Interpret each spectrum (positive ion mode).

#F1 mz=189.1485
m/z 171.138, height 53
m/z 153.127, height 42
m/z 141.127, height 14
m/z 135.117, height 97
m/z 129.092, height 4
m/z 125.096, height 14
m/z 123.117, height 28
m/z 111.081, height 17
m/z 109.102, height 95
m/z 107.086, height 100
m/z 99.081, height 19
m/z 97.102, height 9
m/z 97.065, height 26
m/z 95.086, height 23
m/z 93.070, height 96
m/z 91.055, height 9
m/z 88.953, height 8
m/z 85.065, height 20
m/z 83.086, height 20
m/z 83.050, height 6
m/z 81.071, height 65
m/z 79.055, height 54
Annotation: Ion C10H21O3+, likely [M+H]+ of C10H20O3; structure open. (p = 0.95). Elutes at 3.4 min.
Peak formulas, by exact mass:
  79.055 C6H7+ (C4H14O3 lost)
  81.071 C6H9+ (C4H12O3 lost)
  83.050 C5H7O+ (C5H14O2 lost)
  83.086 C6H11+ (C4H10O3 lost)
  85.065 C5H9O+ (C5H12O2 lost)
  91.055 C7H7+ (C3H14O3 lost)
  93.070 C7H9+ (C3H12O3 lost)
  95.086 C7H11+ (C3H10O3 lost)
  97.065 C6H9O+ (C4H12O2 lost)
  97.102 C7H13+ (C3H8O3 lost)
  99.081 C6H11O+ (C4H10O2 lost)
  107.086 C8H11+ (C2H10O3 lost)
  109.102 C8H13+ (C2H8O3 lost)
  111.081 C7H11O+ (C3H10O2 lost)
  123.117 C9H15+ (CH6O3 lost)
  125.096 C8H13O+ (C2H8O2 lost)
  135.117 C10H15+ (3 H2O lost)
  141.127 C9H17O+ (CH4O2 lost)
  153.127 C10H17O+ (2 H2O lost)
  171.138 C10H19O2+ (H2O lost)

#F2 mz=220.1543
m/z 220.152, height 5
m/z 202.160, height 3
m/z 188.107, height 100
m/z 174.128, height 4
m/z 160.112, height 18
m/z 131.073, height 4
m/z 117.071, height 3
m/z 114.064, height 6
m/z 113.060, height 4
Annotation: Not annotated. Elutes at 4.0 min.

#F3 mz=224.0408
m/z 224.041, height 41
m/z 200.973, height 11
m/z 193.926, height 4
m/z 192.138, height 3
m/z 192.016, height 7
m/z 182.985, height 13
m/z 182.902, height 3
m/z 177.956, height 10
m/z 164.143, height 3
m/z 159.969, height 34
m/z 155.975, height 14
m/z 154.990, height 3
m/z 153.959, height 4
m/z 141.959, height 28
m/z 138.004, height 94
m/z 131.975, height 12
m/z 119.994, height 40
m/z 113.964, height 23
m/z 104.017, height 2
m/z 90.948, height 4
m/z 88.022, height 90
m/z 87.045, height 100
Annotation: Ion C7H14NO3S2+, likely [M+H]+ of C7H13NO3S2; structure open. (p = 0.95). Elutes at 4.0 min.
Peak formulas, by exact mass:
  87.045 C4H7O2+ (C3H7NOS2 lost)
  88.022 C3H6NS+ (C4H8O3S lost)
  113.964 C3NO2S+ (C4H14OS lost)
  119.994 C3H6NS2+ (C4H8O3 lost)
  131.975 C3H2NO3S+ (C4H12S lost)
  138.004 C3H8NOS2+ (C4H6O2 lost)
  192.016 C6H10NO2S2+ (CH4O lost)
  224.041 C7H14NO3S2+ (precursor)

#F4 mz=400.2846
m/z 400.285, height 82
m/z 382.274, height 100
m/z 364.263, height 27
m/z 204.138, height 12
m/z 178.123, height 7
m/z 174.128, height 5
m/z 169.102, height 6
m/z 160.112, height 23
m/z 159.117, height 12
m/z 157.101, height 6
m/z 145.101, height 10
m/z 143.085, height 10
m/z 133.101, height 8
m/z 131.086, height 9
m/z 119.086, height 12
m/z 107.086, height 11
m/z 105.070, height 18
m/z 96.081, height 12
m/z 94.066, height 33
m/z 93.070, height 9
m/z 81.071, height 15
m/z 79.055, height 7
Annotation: Ion C25H38NO3+, likely [M+H]+ of C25H37NO3; structure open. (p = 0.83). Elutes at 4.1 min.
Peak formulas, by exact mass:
  79.055 C6H7+
  81.071 C6H9+
  93.070 C7H9+
  94.066 C6H8N+
  96.081 C6H10N+
  105.070 C8H9+
  107.086 C8H11+
  119.086 C9H11+
  131.086 C10H11+
  133.101 C10H13+
  143.085 C11H11+
  145.101 C11H13+
  157.101 C12H13+
  159.117 C12H15+
  160.112 C11H14N+
  169.102 C13H13+
  174.128 C12H16N+
  178.123 C11H16NO+
  204.138 C13H18NO+ (C12H20O2 lost)
  382.274 C25H36NO2+ (H2O lost)
  400.285 C25H38NO3+ (precursor)

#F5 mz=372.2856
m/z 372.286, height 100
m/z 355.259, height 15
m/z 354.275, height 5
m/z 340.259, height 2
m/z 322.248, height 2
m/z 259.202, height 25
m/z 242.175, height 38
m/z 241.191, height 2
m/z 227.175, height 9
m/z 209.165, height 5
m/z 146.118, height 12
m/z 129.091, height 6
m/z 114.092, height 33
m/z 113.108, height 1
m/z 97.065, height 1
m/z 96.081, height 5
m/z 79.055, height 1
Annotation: Ion C19H38N3O4+, likely [M+H]+ of C19H37N3O4; structure open. (p = 0.97). Elutes at 4.2 min.
Possible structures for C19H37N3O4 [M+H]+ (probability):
  COC(=O)CCCCCNC(=O)CCCCCNC(=O)CCCCCN (in silico): 21%
  not listed: 79%
Peak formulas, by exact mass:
  96.081 C6H10N+
  114.092 C6H12NO+
  129.091 C7H13O2+
  146.118 C7H16NO2+
  209.165 C12H21N2O+ (C7H17NO3 lost)
  227.175 C12H23N2O2+ (C7H15NO2 lost)
  242.175 C13H24NO3+ (C6H14N2O lost)
  259.202 C13H27N2O3+ (C6H11NO lost)
  354.275 C19H36N3O3+ (H2O lost)
  355.259 C19H35N2O4+ (NH3 lost)
  372.286 C19H38N3O4+ (precursor)

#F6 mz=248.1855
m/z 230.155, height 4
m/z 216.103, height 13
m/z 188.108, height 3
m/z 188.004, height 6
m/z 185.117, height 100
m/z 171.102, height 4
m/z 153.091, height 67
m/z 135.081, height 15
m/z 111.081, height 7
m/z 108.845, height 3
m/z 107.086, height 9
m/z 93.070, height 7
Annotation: Ion formula probably C12H26NO4+. (p = 0.87). Elutes at 4.3 min.
Peak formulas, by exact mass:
  93.070 C7H9+ (C5H17NO4 lost)
  107.086 C8H11+ (C4H15NO4 lost)
  111.081 C7H11O+ (C5H15NO3 lost)
  135.081 C9H11O+ (C3H15NO3 lost)
  153.091 C9H13O2+ (C3H13NO2 lost)
  171.102 C9H15O3+ (C3H11NO lost)
  185.117 C10H17O3+ (C2H9NO lost)

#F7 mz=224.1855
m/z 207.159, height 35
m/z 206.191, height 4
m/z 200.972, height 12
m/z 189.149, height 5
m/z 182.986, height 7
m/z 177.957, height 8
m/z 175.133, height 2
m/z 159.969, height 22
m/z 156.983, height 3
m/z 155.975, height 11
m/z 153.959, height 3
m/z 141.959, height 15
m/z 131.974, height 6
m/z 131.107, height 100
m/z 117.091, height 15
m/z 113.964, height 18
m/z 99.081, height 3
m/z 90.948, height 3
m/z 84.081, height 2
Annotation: Ion C10H26NO4+, likely [M+NH4]+ of C10H22O4; structure open. Likely class: Organooxygen compounds. (p = 0.98). Elutes at 4.5 min.
Possible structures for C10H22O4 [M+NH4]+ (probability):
  COCC(C)OCC(C)OCC(C)O: 14%
  3-[3-(3-methoxypropoxy)propoxy]propan-1-ol, COCCCOCCCOCCCO: 5%
  not listed: 81%
Peak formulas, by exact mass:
  117.091 C6H13O2+ (C4H13NO2 lost)
  131.107 C7H15O2+ (C3H11NO2 lost)
  189.149 C10H21O3+ (H2O + NH3 lost)
  207.159 C10H23O4+ (NH3 lost)

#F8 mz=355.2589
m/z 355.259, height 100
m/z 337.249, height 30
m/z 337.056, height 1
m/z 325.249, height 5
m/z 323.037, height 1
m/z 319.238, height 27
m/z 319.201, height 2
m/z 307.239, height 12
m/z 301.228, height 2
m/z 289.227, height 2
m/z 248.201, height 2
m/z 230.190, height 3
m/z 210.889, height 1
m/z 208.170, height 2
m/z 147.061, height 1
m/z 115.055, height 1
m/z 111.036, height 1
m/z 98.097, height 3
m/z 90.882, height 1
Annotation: Ion formula C19H35N2O4+; adduct and structure open. Possibly formed in the source. (p = 1.00). Elutes at 4.9 min.
Peak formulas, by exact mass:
  98.097 C6H12N+
  208.170 C13H22NO+ (C6H13NO3 lost)
  248.201 C16H26NO+ (C3H9NO3 lost)
  301.228 C19H29N2O+ (3 H2O lost)
  307.239 C18H31N2O2+ (CH4O2 lost)
  319.238 C19H31N2O2+ (2 H2O lost)
  325.249 C18H33N2O3+ (CH2O lost)
  337.249 C19H33N2O3+ (H2O lost)
  355.259 C19H35N2O4+ (precursor)

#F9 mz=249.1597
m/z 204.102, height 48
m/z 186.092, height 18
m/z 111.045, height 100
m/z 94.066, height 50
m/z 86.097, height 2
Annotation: Ion formula probably C14H21N2O2+. (p = 0.68). Elutes at 5.2 min.
Peak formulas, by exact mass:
  94.066 C6H8N+ (C8H13NO2 lost)
  111.045 C6H7O2+ (C8H14N2 lost)
  186.092 C12H12NO+ (C2H9NO lost)
  204.102 C12H14NO2+ (C2H7N lost)

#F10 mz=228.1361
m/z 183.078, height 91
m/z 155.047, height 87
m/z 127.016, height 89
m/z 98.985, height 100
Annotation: Ion C8H23NO4P+, likely [M+NH4]+ of C8H19O4P; structure open. (p = 0.97). Elutes at 5.3 min.
Possible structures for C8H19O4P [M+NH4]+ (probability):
  butyl diethyl phosphate, CCCCOP(=O)(OCC)OCC: 40%
  diethyl 2-methylpropyl phosphate, CCOP(=O)(OCC)OCC(C)C: 3%
  not listed: 57%
Peak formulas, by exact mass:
  98.985 H4O4P+ (C8H19N lost)
  127.016 C2H8O4P+ (C6H15N lost)
  155.047 C4H12O4P+ (C4H11N lost)
  183.078 C6H16O4P+ (C2H7N lost)

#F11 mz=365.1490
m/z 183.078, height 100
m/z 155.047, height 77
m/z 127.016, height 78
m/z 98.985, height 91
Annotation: Ion formula C12H31O8P2+; adduct and structure open. (p = 1.00). Elutes at 5.3 min.
Peak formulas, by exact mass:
  98.985 H4O4P+
  127.016 C2H8O4P+
  155.047 C4H12O4P+
  183.078 C6H16O4P+ (C6H15O4P lost)

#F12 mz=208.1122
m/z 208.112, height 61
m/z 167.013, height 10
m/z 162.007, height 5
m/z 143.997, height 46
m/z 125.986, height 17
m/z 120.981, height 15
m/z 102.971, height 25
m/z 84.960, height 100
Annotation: Unassigned. Elutes at 5.5 min.

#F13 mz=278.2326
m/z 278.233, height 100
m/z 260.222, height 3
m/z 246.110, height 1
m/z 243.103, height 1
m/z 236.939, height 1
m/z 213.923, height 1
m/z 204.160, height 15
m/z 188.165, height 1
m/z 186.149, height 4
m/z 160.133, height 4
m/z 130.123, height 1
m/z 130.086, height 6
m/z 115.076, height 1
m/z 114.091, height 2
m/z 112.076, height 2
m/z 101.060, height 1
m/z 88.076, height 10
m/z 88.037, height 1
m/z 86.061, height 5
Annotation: Ion C14H32NO4+, likely [M+H]+ of C14H31NO4; structure open. (p = 0.99). Elutes at 5.6 min.
Possible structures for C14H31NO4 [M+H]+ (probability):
  1-butoxy-3-[(3-butoxy-2-hydroxypropyl)amino]propan-2-ol, CCCCOCC(O)CNCC(O)COCCCC: 44%
  not listed: 56%
Peak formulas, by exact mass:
  86.061 C4H8NO+ (C10H24O3 lost)
  88.076 C4H10NO+ (C10H22O3 lost)
  101.060 C5H9O2+ (C9H23NO2 lost)
  112.076 C6H10NO+ (C8H22O3 lost)
  114.091 C6H12NO+ (C8H20O3 lost)
  115.076 C6H11O2+ (C8H21NO2 lost)
  130.086 C6H12NO2+ (C8H20O2 lost)
  130.123 C7H16NO+ (C7H16O3 lost)
  160.133 C8H18NO2+ (C6H14O2 lost)
  188.165 C10H22NO2+ (C4H10O2 lost)
  204.160 C10H22NO3+ (C4H10O lost)
  260.222 C14H30NO3+ (H2O lost)
  278.233 C14H32NO4+ (precursor)

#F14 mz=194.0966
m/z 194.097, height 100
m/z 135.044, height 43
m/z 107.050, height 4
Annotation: Unknown. Elutes at 5.6 min.

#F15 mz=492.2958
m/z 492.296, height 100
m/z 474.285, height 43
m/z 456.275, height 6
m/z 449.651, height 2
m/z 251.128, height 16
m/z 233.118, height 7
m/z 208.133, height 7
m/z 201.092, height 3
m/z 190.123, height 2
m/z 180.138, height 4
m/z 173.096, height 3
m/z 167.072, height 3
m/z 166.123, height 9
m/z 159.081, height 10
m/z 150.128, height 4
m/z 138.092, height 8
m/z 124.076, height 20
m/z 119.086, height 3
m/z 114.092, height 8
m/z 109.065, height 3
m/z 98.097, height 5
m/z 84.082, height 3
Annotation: Ion formula C27H42NO7+; adduct and structure open. (p = 0.99). Elutes at 5.6 min.
Peak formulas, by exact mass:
  84.082 C5H10N+
  98.097 C6H12N+
  109.065 C7H9O+
  114.092 C6H12NO+
  119.086 C9H11+
  124.076 C7H10NO+
  138.092 C8H12NO+
  150.128 C10H16N+
  159.081 C11H11O+
  166.123 C10H16NO+
  173.096 C12H13O+
  180.138 C11H18NO+
  190.123 C12H16NO+
  201.092 C13H13O2+
  208.133 C12H18NO2+
  233.118 C14H17O3+
  251.128 C14H19O4+
  456.275 C27H38NO5+ (2 H2O lost)
  474.285 C27H40NO6+ (H2O lost)
  492.296 C27H42NO7+ (precursor)

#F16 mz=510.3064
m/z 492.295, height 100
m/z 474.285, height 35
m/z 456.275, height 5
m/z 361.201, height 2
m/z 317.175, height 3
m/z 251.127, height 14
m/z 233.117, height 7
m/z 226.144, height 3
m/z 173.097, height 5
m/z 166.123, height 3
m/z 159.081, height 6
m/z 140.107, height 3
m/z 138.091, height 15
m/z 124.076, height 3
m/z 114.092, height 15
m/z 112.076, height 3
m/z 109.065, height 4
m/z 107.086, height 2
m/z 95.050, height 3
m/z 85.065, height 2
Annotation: Ion formula C27H44NO8+; adduct and structure open. (p = 1.00). Elutes at 5.6 min.
Peak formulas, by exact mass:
  109.065 C7H9O+
  114.092 C6H12NO+
  138.091 C8H12NO+
  159.081 C11H11O+
  173.097 C12H13O+
  233.117 C14H17O3+
  456.275 C27H38NO5+ (3 H2O lost)
  474.285 C27H40NO6+ (2 H2O lost)
  492.295 C27H42NO7+ (H2O lost)

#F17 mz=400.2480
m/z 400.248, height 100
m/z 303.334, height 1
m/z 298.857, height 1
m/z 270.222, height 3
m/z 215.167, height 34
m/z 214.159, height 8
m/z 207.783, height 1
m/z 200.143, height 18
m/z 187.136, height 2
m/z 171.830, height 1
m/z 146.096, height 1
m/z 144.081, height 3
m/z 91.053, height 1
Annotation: Ion formula probably C24H34NO4+. (p = 0.77). Elutes at 5.7 min.
Peak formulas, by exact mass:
  144.081 C10H10N+
  200.143 C14H18N+
  214.159 C15H20N+ (C9H14O4 lost)
  215.167 C15H21N+•
  270.222 C19H28N+ (C5H6O4 lost)
  400.248 C24H34NO4+ (precursor)

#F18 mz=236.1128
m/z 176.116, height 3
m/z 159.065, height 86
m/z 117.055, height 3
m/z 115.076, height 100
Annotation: Ion C9H18NO6+, likely [M+NH4]+ of C9H14O6; structure open. (p = 0.83). Elutes at 5.8 min.
Possible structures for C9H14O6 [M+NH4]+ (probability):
  triacetin, CC(=O)OCC(COC(C)=O)OC(C)=O: 22%
  not listed: 78%
Peak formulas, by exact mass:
  115.076 C6H11O2+ (C3H7NO4 lost)
  159.065 C7H11O4+ (C2H7NO2 lost)

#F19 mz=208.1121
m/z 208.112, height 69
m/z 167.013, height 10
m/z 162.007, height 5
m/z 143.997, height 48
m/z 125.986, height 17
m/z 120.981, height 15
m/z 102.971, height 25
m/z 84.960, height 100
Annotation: Not annotated. Elutes at 5.9 min.

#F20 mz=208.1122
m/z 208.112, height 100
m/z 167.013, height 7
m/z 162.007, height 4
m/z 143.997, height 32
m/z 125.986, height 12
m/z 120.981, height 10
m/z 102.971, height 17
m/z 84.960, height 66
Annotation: Unassigned. Elutes at 5.9 min.

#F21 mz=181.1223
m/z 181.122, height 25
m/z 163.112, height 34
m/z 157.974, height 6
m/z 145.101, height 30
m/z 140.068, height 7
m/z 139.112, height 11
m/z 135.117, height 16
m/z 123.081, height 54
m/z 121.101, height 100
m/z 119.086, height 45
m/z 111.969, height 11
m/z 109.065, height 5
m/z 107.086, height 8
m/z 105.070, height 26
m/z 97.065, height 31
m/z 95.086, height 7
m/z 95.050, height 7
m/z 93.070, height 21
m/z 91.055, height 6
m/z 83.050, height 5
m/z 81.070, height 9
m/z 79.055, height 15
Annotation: Ion formula C11H17O2+; adduct and structure open. Possibly formed in the source. (p = 1.00). Elutes at 6.0 min.
Peak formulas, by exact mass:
  79.055 C6H7+ (C5H10O2 lost)
  81.070 C6H9+ (C5H8O2 lost)
  83.050 C5H7O+ (C6H10O lost)
  91.055 C7H7+ (C4H10O2 lost)
  93.070 C7H9+ (C4H8O2 lost)
  95.050 C6H7O+ (C5H10O lost)
  95.086 C7H11+ (C4H6O2 lost)
  97.065 C6H9O+ (C5H8O lost)
  105.070 C8H9+ (C3H8O2 lost)
  107.086 C8H11+ (C3H6O2 lost)
  109.065 C7H9O+ (C4H8O lost)
  119.086 C9H11+ (C2H6O2 lost)
  121.101 C9H13+ (C2H4O2 lost)
  123.081 C8H11O+ (C3H6O lost)
  135.117 C10H15+ (CH2O2 lost)
  139.112 C9H15O+ (C2H2O lost)
  145.101 C11H13+ (2 H2O lost)
  163.112 C11H15O+ (H2O lost)
  181.122 C11H17O2+ (precursor)

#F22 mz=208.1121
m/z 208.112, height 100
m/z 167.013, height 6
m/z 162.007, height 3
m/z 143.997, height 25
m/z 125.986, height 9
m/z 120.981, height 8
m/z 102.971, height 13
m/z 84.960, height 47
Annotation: Unknown. Elutes at 6.2 min.

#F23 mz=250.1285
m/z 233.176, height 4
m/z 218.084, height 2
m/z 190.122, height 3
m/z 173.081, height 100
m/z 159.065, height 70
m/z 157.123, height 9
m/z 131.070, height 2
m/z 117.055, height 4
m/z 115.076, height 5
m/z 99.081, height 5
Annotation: Ion C10H20NO6+, likely [M+NH4]+ of C10H16O6; structure open. (p = 0.99). Elutes at 6.2 min.
Possible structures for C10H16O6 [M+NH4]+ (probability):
  1,3-diacetyloxypropan-2-yl propanoate, CCC(=O)OC(COC(C)=O)COC(C)=O: 8%
  Glycerol 1-propanoate diacetate, CCC(=O)OCC(COC(C)=O)OC(C)=O: 7%
  not listed: 85%
Peak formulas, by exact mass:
  99.081 C6H11O+ (C4H9NO5 lost)
  115.076 C6H11O2+ (C4H9NO4 lost)
  157.123 C9H17O2+ (CH3NO4 lost)
  159.065 C7H11O4+ (C3H9NO2 lost)
  173.081 C8H13O4+ (C2H7NO2 lost)

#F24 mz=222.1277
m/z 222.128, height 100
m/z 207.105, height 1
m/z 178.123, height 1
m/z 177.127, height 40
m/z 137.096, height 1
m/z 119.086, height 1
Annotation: Not annotated. Elutes at 6.3 min.

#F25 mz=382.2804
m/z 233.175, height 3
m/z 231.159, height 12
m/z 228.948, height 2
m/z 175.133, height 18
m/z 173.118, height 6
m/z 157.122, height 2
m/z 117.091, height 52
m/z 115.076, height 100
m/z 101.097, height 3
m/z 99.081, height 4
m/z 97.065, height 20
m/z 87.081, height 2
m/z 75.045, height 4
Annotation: Ion C18H40NO7+, likely [M+NH4]+ of C18H36O7; structure open. Likely class: Organooxygen compounds. (p = 0.99). Elutes at 6.4 min.
Possible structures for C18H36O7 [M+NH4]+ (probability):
  CC(O)COC(C)COC(C)COC(C)COC(C)COCC1CO1 (in silico): 7%
  CC(O)COC(C)COCC(C)OCC(C)OCC1COC(C)(C)O1: 4%
  CC(=O)COCC(C)OCC(C)OCC(C)OCC(C)OCC(C)O (in silico): 3%
  not listed: 86%
Peak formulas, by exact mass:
  97.065 C6H9O+
  99.081 C6H11O+
  115.076 C6H11O2+
  117.091 C6H13O2+
  173.118 C9H17O3+
  175.133 C9H19O3+

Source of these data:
Source given for the study: environmental samples
MS platform: Q Exactive
Preparation in this study: Solid-phase extraction (PPL) of seawater DOM; 2D-LC with first-dimension fractionation, then reversed-phase LC-MS/MS on Q Exactive, acidic and basic conditions.
Setting: surface seawater, pier
Method: acidic mobile phase
Material: seawater dissolved organic matter
Dataset: 2D-DOM I
MassIVE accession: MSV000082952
